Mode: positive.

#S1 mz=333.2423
{51.0295 | 3; 74.9935 | 4; 123.0441 | 100 "C7H7O2+"; 333.2430 | 19 "C21H33O3+ (precursor)"}
Annotation?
Ion formula C21H33O3+; adduct and structure open. (p = 0.96). Elutes at 5.4 min.
Candidates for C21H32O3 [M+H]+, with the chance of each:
  CC1(C)CCCC2(C)C1CCC(C)(O)C2Cc1ccc(O)c(O)c1: 0.22
  CC1(C)CCCC2(C)C1CCC(C)(O)C2Cc1cc(O)ccc1O: 0.05
  CC1(C)CCCC2(C)C1CCC(C)(O)C2Cc1c(O)cccc1O: 0.03
  none of these: 0.70

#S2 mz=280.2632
{55.0548 | 7 "C4H7+"; 56.0500 | 13 "C3H6N+"; 67.0546 | 9 "C5H7+"; 69.0703 | 9 "C5H9+"; 79.0545 | 5 "C6H7+"; 81.0701 | 12 "C6H9+ loss of C12H25NO"; 82.0654 | 5 "C5H8N+ loss of C13H26O"; 83.0857 | 6 "C6H11+ loss of C12H23NO"; 93.0700 | 5 "C7H9+ loss of C11H25NO"; 95.0856 | 13 "C7H11+ loss of C11H23NO"; 109.1013 | 6 "C8H13+ loss of C10H21NO"; 250.2532 | 10 "C17H32N+ loss of CH2O"; 262.2531 | 10 "C18H32N+ loss of H2O"; 280.2635 | 100 "C18H34NO+ (precursor)"}
What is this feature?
Ion formula C18H34NO+; adduct and structure open. (p = 0.99). Elutes at 5.4 min.

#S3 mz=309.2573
{84.9597 | 5; 95.0857 | 5 "C7H11+"; 105.0700 | 5 "C8H9+"; 107.0856 | 7 "C8H11+"; 145.1015 | 47 "C11H13+ loss of C12H20"; 147.1169 | 6 "C11H15+ loss of C12H18"; 149.1328 | 23 "C11H17+ loss of C12H16"; 161.1328 | 6 "C12H17+ loss of C11H16"; 199.1482 | 5 "C15H19+ loss of C8H14"; 201.1644 | 16 "C15H21+ loss of C8H12"; 213.1650 | 5 "C16H21+ loss of C7H12"; 215.1800 | 13 "C16H23+ loss of C7H10"; 227.1789 | 5 "C17H23+ loss of C6H10"; 309.2576 | 100 "C23H33+ (precursor)"}
What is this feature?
Ion formula probably C23H33+. (p = 0.58). Elutes at 5.4 min.

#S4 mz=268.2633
{55.0548 | 5 "C4H7+"; 56.0500 | 12 "C3H6N+"; 57.0704 | 5 "C4H9+"; 67.0547 | 7 "C5H7+"; 69.0703 | 9 "C5H9+ loss of C12H25NO"; 79.0545 | 5 "C6H7+ loss of C11H27NO"; 81.0702 | 8 "C6H9+ loss of C11H25NO"; 83.0858 | 7 "C6H11+ loss of C11H23NO"; 93.0702 | 5 "C7H9+ loss of C10H25NO"; 95.0857 | 9 "C7H11+ loss of C10H23NO"; 97.1014 | 5 "C7H13+ loss of C10H21NO"; 238.2532 | 17 "C16H32N+ loss of CH2O"; 250.2529 | 13 "C17H32N+ loss of H2O"; 268.2638 | 100 "C17H34NO+ (precursor)"}
Identity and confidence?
Ion formula C17H34NO+; adduct and structure open. (p = 1.00). Elutes at 5.5 min.

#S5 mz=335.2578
{55.0548 | 22 "C4H7+"; 57.0340 | 25 "C3H5O+"; 67.0546 | 73 "C5H7+"; 69.0703 | 26 "C5H9+"; 79.0546 | 32 "C6H7+"; 81.0701 | 100 "C6H9+"; 83.0857 | 12 "C6H11+"; 93.0701 | 54 "C7H9+"; 95.0856 | 97 "C7H11+"; 107.0857 | 29 "C8H11+"; 109.1013 | 33 "C8H13+"; 121.1015 | 32 "C9H13+"; 135.1168 | 19 "C10H15+"; 335.2587 | 77 "C21H35O3+ (precursor)"}
Which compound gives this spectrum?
Ion formula C21H35O3+; adduct and structure open. May be an in-source fragment. (p = 1.00). Elutes at 5.6 min.

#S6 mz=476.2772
{67.0546 | 18 "C5H7+"; 69.0703 | 5 "C5H9+"; 79.0543 | 7 "C6H7+"; 81.0701 | 23 "C6H9+"; 83.0857 | 5 "C6H11+"; 93.0699 | 11 "C7H9+"; 95.0856 | 20 "C7H11+"; 107.0857 | 5 "C8H11+"; 109.1013 | 10 "C8H13+"; 121.1014 | 6 "C9H13+"; 133.1015 | 4 "C10H13+"; 135.1170 | 4 "C10H15+"; 335.2583 | 100 "C21H35O3+ loss of C2H8NO4P"; 336.2617 | 10}
Best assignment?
Fragments are those of a lysophosphatidylethanolamine. Mass fits LPE 18:3, C23H42NO7P, as [M+H]+. Elutes at 5.6 min.

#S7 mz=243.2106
{81.0701 | 13 "C6H9+ loss of C12H18"; 95.0856 | 14 "C7H11+ loss of C11H16"; 109.1013 | 11 "C8H13+ loss of C10H14"; 121.1011 | 10 "C9H13+ loss of C9H14"; 133.1013 | 12 "C10H13+ loss of C8H14"; 135.1170 | 13 "C10H15+ loss of C8H12"; 147.1171 | 17 "C11H15+ loss of C7H12"; 149.1322 | 8 "C11H17+ loss of C7H10"; 159.1168 | 13 "C12H15+ loss of C6H12"; 161.1328 | 15 "C12H17+ loss of C6H10"; 173.1336 | 7 "C13H17+ loss of C5H10"; 187.1485 | 13 "C14H19+ loss of C4H8"; 201.1646 | 9 "C15H21+ loss of C3H6"; 243.2112 | 100 "C18H27+ (precursor)"}
What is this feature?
Ion formula C18H27+; adduct and structure open. (p = 1.00). Elutes at 5.6 min.

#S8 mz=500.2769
{67.0547 | 31 "C5H7+"; 79.0543 | 32 "C6H7+"; 81.0701 | 42 "C6H9+"; 91.0543 | 36 "C7H7+"; 93.0699 | 36 "C7H9+"; 95.0857 | 30 "C7H11+"; 105.0701 | 26 "C8H9+"; 107.0856 | 18 "C8H11+"; 117.0701 | 29 "C9H9+"; 119.0857 | 22 "C9H11+"; 129.0546 | 15 "C6H9O3+"; 131.0861 | 34 "C10H11+"; 145.1013 | 17 "C11H13+"; 359.2588 | 100 "C23H35O3+ loss of C2H8NO4P"}
Best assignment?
[M+H]+ of LPE 20:5, C25H42NO7P (rule-based lipid annotation). Elutes at 5.7 min.

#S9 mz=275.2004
{50.0555 | 8; 75.9905 | 10; 81.0699 | 10 "C6H9+ loss of C12H18O2"; 95.0858 | 19 "C7H11+ loss of C11H16O2"; 119.0859 | 10 "C9H11+ loss of C9H16O2"; 135.1166 | 12 "C10H15+ loss of C8H12O2"; 136.0737 | 11; 161.1323 | 13 "C12H17+ loss of C6H10O2"; 175.1483 | 17 "C13H19+ loss of C5H8O2"; 190.9127 | 11; 248.8192 | 15; 275.1996 | 100 "C18H27O2+ (precursor)"}
What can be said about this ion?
Ion formula C18H27O2+; adduct and structure open. (p = 0.91). Elutes at 5.7 min.
Candidates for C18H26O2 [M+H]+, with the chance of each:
  CC(C)=CCCC1=CCC(C2CC(=O)CC(=O)C2)CC1: 0.17
  COC(=O)C=CC=C(C)C=CC1=C(C)CCCC1(C)C: 0.11
  none of these: 0.72

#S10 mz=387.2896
{107.0858 | 10 "C8H11+"; 115.0757 | 12 "C6H11O2+"; 159.1172 | 14 "C12H15+"; 185.1329 | 11 "C14H17+"; 199.1487 | 14 "C15H19+ loss of C10H20O3"; 209.1330 | 9 "C16H17+ loss of C9H22O3"; 213.1642 | 13 "C16H21+ loss of C9H18O3"; 227.1435 | 13 "C16H19O+ loss of C9H20O2"; 227.1799 | 10 "C17H23+ loss of C8H16O3"; 319.2423 | 6 "C24H31+ loss of CH8O3"; 337.2540 | 11 "C24H33O+ loss of CH6O2"; 369.2795 | 100 "C25H37O2+ loss of H2O"; 370.2823 | 12; 387.2924 | 12 "C25H39O3+ (precursor)"}
Best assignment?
Ion formula C25H39O3+; adduct and structure open. Class: Steroids and steroid derivatives. (p = 1.00). Elutes at 5.7 min.

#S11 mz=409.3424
{67.0547 | 2 "C5H7+"; 81.0702 | 3 "C6H9+"; 84.0810 | 100 "C5H10N+"; 85.0842 | 3; 95.0858 | 2 "C7H11+"; 101.1077 | 2 "C5H13N2+"; 112.0757 | 2 "C6H10NO+"; 129.1024 | 70; 130.0865 | 46 "C6H12NO2+"; 131.0901 | 2; 147.1129 | 26 "C6H15N2O2+"; 346.3103 | 2 "C23H40NO+ loss of CH5NO2"; 373.3220 | 2 "C24H41N2O+ loss of 2 H2O"; 409.3432 | 47 "C24H45N2O3+ (precursor)"}
Identity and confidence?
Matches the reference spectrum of FA 18:2 amide of lysine: C24H44N2O3, ion [M+H]+. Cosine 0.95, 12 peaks. Elutes at 5.7 min.

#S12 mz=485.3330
{84.0445 | 18 "C4H6NO+"; 89.0712 | 3; 93.0053 | 2; 101.0712 | 11 "C4H9N2O+"; 129.0658 | 3; 130.0500 | 64 "C5H8NO3+"; 135.9454 | 3; 147.0766 | 100 "C5H11N2O3+"; 184.0606 | 3; 200.1021 | 4; 201.0868 | 18 "C8H13N2O4+"; 218.1142 | 46 "C8H16N3O4+"; 240.2332 | 3; 268.2282 | 5 "C16H30NO2+"}
What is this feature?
Ion C24H45N4O6+, likely [M+H]+ of C24H44N4O6; structure open. Class: Carboxylic acids and derivatives. (p = 0.96). Elutes at 5.7 min.
Candidates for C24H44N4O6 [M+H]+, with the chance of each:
  CCCCCCCCCCCCCC(=O)NCC(=O)NC(C)C(=O)NC(CCC(N)=O)C(=O)O: 0.49
  none of these: 0.51

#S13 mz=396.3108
{55.0547 | 2; 60.0813 | 16 "C3H10N+"; 67.0544 | 1; 69.0703 | 7 "C5H9+"; 81.0700 | 4; 83.0857 | 3; 85.0286 | 100 "C4H5O2+"; 95.0858 | 3; 97.1013 | 2; 109.1014 | 1; 121.1009 | 1; 144.1022 | 3; 217.1957 | 1; 396.3113 | 43 "C23H42NO4+ (precursor)"}
Best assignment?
Ion formula C23H42NO4+; adduct and structure open. Class: Fatty Acyls. (p = 1.00). Elutes at 5.8 min.

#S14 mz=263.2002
{79.0544 | 35 "C6H7+ loss of C11H20O2"; 81.0701 | 35 "C6H9+ loss of C11H18O2"; 91.0543 | 31 "C7H7+ loss of C10H20O2"; 93.0699 | 70 "C7H9+ loss of C10H18O2"; 105.0700 | 50 "C8H9+ loss of C9H18O2"; 107.0856 | 37 "C8H11+ loss of C9H16O2"; 119.0856 | 59 "C9H11+ loss of C8H16O2"; 121.1012 | 31 "C9H13+ loss of C8H14O2"; 133.1013 | 55 "C10H13+ loss of C7H14O2"; 147.1169 | 44 "C11H15+ loss of C6H12O2"; 161.0963 | 29 "C11H13O+ loss of C6H14O"; 161.1326 | 34 "C12H17+ loss of C5H10O2"; 203.1797 | 27 "C15H23+ loss of C2H4O2"; 263.2005 | 100 "C17H27O2+ (precursor)"}
Which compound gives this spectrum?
Ion formula C17H27O2+; adduct and structure open. (p = 1.00). Elutes at 5.8 min.

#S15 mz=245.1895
{67.0546 | 37 "C5H7+ loss of C12H18O"; 81.0701 | 57 "C6H9+ loss of C11H16O"; 93.0699 | 40 "C7H9+ loss of C10H16O"; 95.0856 | 58 "C7H11+ loss of C10H14O"; 107.0857 | 39 "C8H11+ loss of C9H14O"; 119.0856 | 44 "C9H11+ loss of C8H14O"; 121.1013 | 69 "C9H13+ loss of C8H12O"; 133.1013 | 81 "C10H13+ loss of C7H12O"; 135.1169 | 33 "C10H15+ loss of C7H10O"; 147.1170 | 56 "C11H15+ loss of C6H10O"; 149.1326 | 37 "C11H17+ loss of C6H8O"; 161.1327 | 100 "C12H17+ loss of C5H8O"; 163.1484 | 43 "C12H19+ loss of C5H6O"; 175.1484 | 62 "C13H19+ loss of C4H6O"}
Annotation?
Ion formula C17H25O+; adduct and structure open. (p = 1.00). Elutes at 5.8 min.

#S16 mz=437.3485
{60.0561 | 6; 70.0655 | 28 "C4H8N+"; 81.0701 | 5 "C6H9+"; 95.0856 | 4 "C7H11+"; 112.0870 | 14 "C5H10N3+"; 114.1028 | 3 "C5H12N3+"; 115.0867 | 11 "C5H11N2O+"; 116.0707 | 20 "C5H10NO2+"; 130.0976 | 3 "C5H12N3O+"; 158.0926 | 40 "C6H12N3O2+"; 175.1192 | 21 "C6H15N4O2+"; 378.3004 | 8 "C23H40NO3+ loss of CH5N3"; 420.3224 | 7 "C24H42N3O3+ loss of NH3"; 437.3491 | 100 "C24H45N4O3+ (precursor)"}
Annotation?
Ion C24H45N4O3+, likely [M+H]+ of C24H44N4O3; structure open. Class: Carboxylic acids and derivatives. (p = 0.99). Elutes at 5.8 min.

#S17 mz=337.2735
{55.0548 | 17 "C4H7+"; 57.0340 | 20 "C3H5O+"; 67.0546 | 43 "C5H7+"; 69.0703 | 36 "C5H9+"; 81.0701 | 63 "C6H9+"; 83.0857 | 28 "C6H11+"; 93.0699 | 14 "C7H9+"; 95.0856 | 65 "C7H11+"; 97.1013 | 20 "C7H13+"; 109.1013 | 38 "C8H13+"; 121.1013 | 13 "C9H13+"; 123.1169 | 18 "C9H15+"; 263.2372 | 15 "C18H31O+ loss of C3H6O2"; 337.2739 | 100 "C21H37O3+ (precursor)"}
Best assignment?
Ion formula C21H37O3+; adduct and structure open. May be an in-source fragment. (p = 1.00). Elutes at 5.8 min.

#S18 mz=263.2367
{67.0547 | 46 "C5H7+ loss of C13H24O"; 81.0701 | 72 "C6H9+ loss of C12H22O"; 93.0700 | 28 "C7H9+ loss of C11H22O"; 95.0856 | 84 "C7H11+ loss of C11H20O"; 109.1014 | 58 "C8H13+ loss of C10H18O"; 119.0858 | 27 "C9H11+ loss of C9H20O"; 121.1013 | 29 "C9H13+ loss of C9H18O"; 123.1170 | 30 "C9H15+ loss of C9H16O"; 133.1014 | 27 "C10H13+ loss of C8H18O"; 135.1170 | 20 "C10H15+ loss of C8H16O"; 149.1327 | 19 "C11H17+ loss of C7H14O"; 161.1327 | 22 "C12H17+ loss of C6H14O"; 245.2267 | 50 "C18H29+ loss of H2O"; 263.2373 | 100 "C18H31O+ (precursor)"}
What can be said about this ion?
Ion formula C18H31O+; adduct and structure open. Class: Fatty Acyls. (p = 1.00). Elutes at 5.8 min.

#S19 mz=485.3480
{60.0564 | 5; 67.0546 | 7 "C5H7+"; 70.0656 | 35 "C4H8N+"; 79.0546 | 7 "C6H7+"; 91.0544 | 8 "C7H7+"; 93.0701 | 7 "C7H9+"; 95.0858 | 7 "C7H11+"; 107.0856 | 3 "C8H11+"; 112.0872 | 16 "C5H10N3+"; 115.0867 | 13 "C5H11N2O+"; 116.0706 | 17 "C5H10NO2+"; 158.0928 | 23 "C6H12N3O2+"; 175.1194 | 21 "C6H15N4O2+"; 485.3495 | 100 "C28H45N4O3+ (precursor)"}
Annotation?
[M+H]+ of FA 22:6 amide of arginine, C28H44N4O3; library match, given at the level the spectrum supports. Belongs to N-acyl amide. Elutes at 5.9 min.

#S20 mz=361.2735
{67.0546 | 100 "C5H7+"; 69.0703 | 41 "C5H9+"; 79.0545 | 77 "C6H7+"; 81.0701 | 92 "C6H9+"; 91.0543 | 92 "C7H7+"; 93.0700 | 87 "C7H9+"; 95.0856 | 79 "C7H11+"; 105.0700 | 60 "C8H9+"; 107.0856 | 45 "C8H11+"; 119.0856 | 72 "C9H11+"; 121.1013 | 38 "C9H13+"; 129.0548 | 38 "C6H9O3+"; 133.1013 | 43 "C10H13+"; 361.2742 | 42 "C23H37O3+ (precursor)"}
What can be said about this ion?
Ion formula C23H37O3+; adduct and structure open. (p = 1.00). Elutes at 5.9 min.

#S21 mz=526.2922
{67.0546 | 30 "C5H7+"; 79.0545 | 27 "C6H7+"; 81.0701 | 21 "C6H9+"; 91.0543 | 27 "C7H7+"; 93.0700 | 28 "C7H9+"; 95.0856 | 16 "C7H11+"; 105.0700 | 18 "C8H9+"; 107.0856 | 12 "C8H11+"; 117.0700 | 10 "C9H9+"; 119.0857 | 16 "C9H11+"; 131.0857 | 14 "C10H11+"; 133.1013 | 9 "C10H13+"; 385.2742 | 100 "C25H37O3+ loss of C2H8NO4P"; 386.2780 | 13}
Which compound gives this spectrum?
Lipid: LPE 22:6 (C27H44NO7P, [M+H]+). Elutes at 5.9 min.

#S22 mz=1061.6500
{67.0546 | 4; 81.0701 | 6 "C6H9+"; 86.0966 | 44 "C5H12N+"; 95.0856 | 5 "C7H11+"; 104.1070 | 18 "C5H14NO+"; 146.9819 | 100 "C2H5NaO4P+"; 184.0734 | 22; 198.0889 | 4; 337.2738 | 22; 359.2562 | 5 "C21H36NaO3+"; 483.2487 | 39; 484.2511 | 4; 542.3220 | 48; 543.3246 | 4}
What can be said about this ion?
Ion formula C52H100N2NaO14P2+; adduct and structure open. Class: Glycerophospholipids. (p = 0.90). Elutes at 5.9 min.

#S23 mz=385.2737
{57.0340 | 26 "C3H5O+"; 67.0546 | 100 "C5H7+"; 79.0545 | 88 "C6H7+"; 81.0701 | 70 "C6H9+"; 91.0543 | 90 "C7H7+"; 93.0700 | 93 "C7H9+"; 95.0856 | 49 "C7H11+"; 105.0700 | 55 "C8H9+"; 107.0855 | 37 "C8H11+"; 117.0699 | 34 "C9H9+"; 119.0856 | 48 "C9H11+"; 131.0856 | 42 "C10H11+"; 133.1014 | 23 "C10H13+"; 385.2740 | 56 "C25H37O3+ (precursor)"}
What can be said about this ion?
Ion formula C25H37O3+; adduct and structure open. (p = 0.99). Elutes at 5.9 min.

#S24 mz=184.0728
{60.0813 | 12 "C3H10N+ loss of C2H5O4P"; 71.0732 | 2; 86.0966 | 56 "C5H12N+ loss of H3PO4"; 87.1001 | 1; 98.9844 | 2; 104.1075 | 1; 113.9639 | 1; 125.0000 | 38 "C2H6O4P+ loss of C3H9N"; 184.0735 | 100 "C5H15NO4P+ (precursor)"}
Which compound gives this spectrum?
Ion formula C5H15NO4P+; adduct and structure open. (p = 1.00). Elutes at 6.0 min.

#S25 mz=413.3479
{60.0560 | 5; 70.0655 | 15 "C4H8N+"; 71.0857 | 2 "C5H11+"; 112.0871 | 10 "C5H10N3+"; 114.1026 | 3 "C5H12N3+"; 115.0865 | 10 "C5H11N2O+"; 116.0707 | 17 "C5H10NO2+"; 130.0975 | 2 "C5H12N3O+"; 158.0926 | 33 "C6H12N3O2+"; 175.1193 | 16 "C6H15N4O2+"; 353.3190 | 2; 354.2992 | 8; 396.3226 | 12 "C22H42N3O3+ loss of NH3"; 413.3489 | 100 "C22H45N4O3+ (precursor)"}
What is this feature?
C22H44N4O3, seen as [M+H]+. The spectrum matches C16:0 N-Acyl Arginine, CCCCCCCCCCCCCCCC(=O)NC(CCCN=C(N)N)C(=O)O (MSI level 2). Chain isomers are possible. Elutes at 6.0 min.

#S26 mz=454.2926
{57.0340 | 6 "C3H5O+"; 57.0704 | 20 "C4H9+"; 69.0703 | 4 "C5H9+"; 71.0859 | 17 "C5H11+"; 81.0701 | 7 "C6H9+"; 83.0857 | 7 "C6H11+"; 85.1014 | 11 "C6H13+"; 95.0856 | 11 "C7H11+"; 97.1013 | 4; 109.1013 | 6 "C8H13+"; 123.1170 | 3; 257.2476 | 4 "C16H33O2+ loss of C5H12NO5P"; 313.2736 | 100 "C19H37O3+ loss of C2H8NO4P"; 314.2769 | 11}
What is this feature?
Level 3: LPE 16:0 | C21H44NO7P | [M+H]+. Elutes at 6.1 min.

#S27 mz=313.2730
{57.0340 | 23 "C3H5O+"; 57.0704 | 68 "C4H9+"; 67.0546 | 9 "C5H7+"; 69.0703 | 12 "C5H9+"; 71.0859 | 55 "C5H11+"; 81.0701 | 23 "C6H9+"; 83.0858 | 21 "C6H11+"; 85.1014 | 35 "C6H13+"; 95.0856 | 33 "C7H11+"; 97.1013 | 12 "C7H13+"; 109.1013 | 17 "C8H13+"; 123.1168 | 7 "C9H15+ loss of C10H22O3"; 257.2476 | 10 "C16H33O2+ loss of C3H4O"; 313.2736 | 100 "C19H37O3+ (precursor)"}
What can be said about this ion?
Ion formula C19H37O3+; adduct and structure open. May be an in-source fragment. (p = 1.00). Elutes at 6.1 min.

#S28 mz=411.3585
{55.9505 | 5; 84.0810 | 100 "C5H10N+"; 104.1068 | 10 "C5H14NO+"; 129.1024 | 62; 130.0863 | 30 "C6H12NO2+"; 147.1126 | 9 "C6H15N2O2+"; 273.0440 | 6; 411.3600 | 37 "C24H47N2O3+ (precursor)"}
Which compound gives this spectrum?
Ion C24H47N2O3+, likely [M+H]+ of C24H46N2O3; structure open. Class: Carboxylic acids and derivatives. (p = 0.99). Elutes at 6.1 min.

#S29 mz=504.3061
{55.0548 | 5 "C4H7+"; 57.0340 | 5 "C3H5O+"; 67.0546 | 22 "C5H7+"; 69.0702 | 10 "C5H9+"; 79.0545 | 8 "C6H7+"; 81.0701 | 25 "C6H9+"; 91.0542 | 5 "C7H7+"; 93.0700 | 15 "C7H9+"; 95.0856 | 22 "C7H11+"; 107.0857 | 9 "C8H11+"; 109.1013 | 9 "C8H13+"; 121.1012 | 8 "C9H13+"; 363.2897 | 100 "C23H39O3+ loss of C2H8NO4P"; 364.2931 | 12}
What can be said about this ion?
[M+H]+ of LPE 20:3, C25H46NO7P (rule-based lipid annotation). Elutes at 6.1 min.

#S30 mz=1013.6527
{57.0704 | 5 "C4H9+"; 71.0859 | 6 "C5H11+"; 85.1013 | 4; 86.0966 | 40 "C5H12N+"; 95.0856 | 5 "C7H11+"; 104.1071 | 7 "C5H14NO+"; 146.9819 | 100 "C2H5NaO4P+"; 198.0890 | 4; 313.2735 | 39; 314.2772 | 3; 459.2485 | 44; 460.2531 | 4; 518.3222 | 59 "C24H50NNaO7P+"; 519.3250 | 7}
Annotation?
Ion formula C48H100N2NaO14P2+; adduct and structure open. Class: Glycerophospholipids. (p = 0.96). Elutes at 6.1 min.

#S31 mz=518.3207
{57.0704 | 11 "C4H9+"; 71.0858 | 9 "C5H11+"; 81.0701 | 4 "C6H9+"; 83.0857 | 5 "C6H11+"; 85.1014 | 7 "C6H13+"; 86.0966 | 35 "C5H12N+"; 95.0856 | 7 "C7H11+"; 104.1071 | 6 "C5H14NO+"; 109.1012 | 4; 146.9819 | 100 "C2H5NaO4P+"; 313.2735 | 40 "C19H37O3+"; 459.2486 | 41 "C21H41NaO7P+ loss of C3H9N"; 460.2532 | 4; 518.3221 | 14 "C24H50NNaO7P+ (precursor)"}
Best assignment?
Ion formula C24H50NNaO7P+; adduct and structure open. Class: Glycerophospholipids. (p = 1.00). Elutes at 6.1 min.

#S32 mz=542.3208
{67.0548 | 2; 79.0547 | 1; 81.0700 | 2; 86.0966 | 19 "C5H12N+"; 104.1071 | 100 "C5H14NO+"; 105.1106 | 2; 146.9819 | 31 "C2H5NaO4P+"; 184.0741 | 3; 337.2746 | 9 "C21H37O3+"; 447.3508 | 1; 483.1794 | 2; 483.2488 | 46 "C23H41NaO7P+ loss of C3H9N"; 484.2528 | 4; 542.3215 | 7 "C26H50NNaO7P+ (precursor)"}
Identity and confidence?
Ion formula C26H50NNaO7P+; adduct and structure open. Class: Glycerophospholipids. (p = 0.99). Elutes at 6.2 min.

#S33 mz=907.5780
{57.0704 | 3; 62.0605 | 23 "C2H8NO+"; 71.0859 | 3; 85.1013 | 2; 95.0855 | 2; 155.0105 | 6 "C3H8O5P+"; 216.0634 | 2; 282.2792 | 7 "C18H36NO+"; 313.2735 | 100 "C19H37O3+"; 314.2766 | 8; 393.2408 | 7 "C19H38O6P+"; 436.2827 | 23 "C21H43NO6P+"; 437.2867 | 2; 454.2934 | 23 "C21H45NO7P+"}
Annotation?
Ion formula C42H89N2O14P2+; adduct and structure open. Class: Glycerophospholipids. (p = 0.99). Elutes at 6.2 min.

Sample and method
Organism or sample type: Mus musculus
MS platform: Q Exactive
Sample: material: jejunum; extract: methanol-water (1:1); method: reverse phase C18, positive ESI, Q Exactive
Study: ABX 3D Mouse Plates 1-16
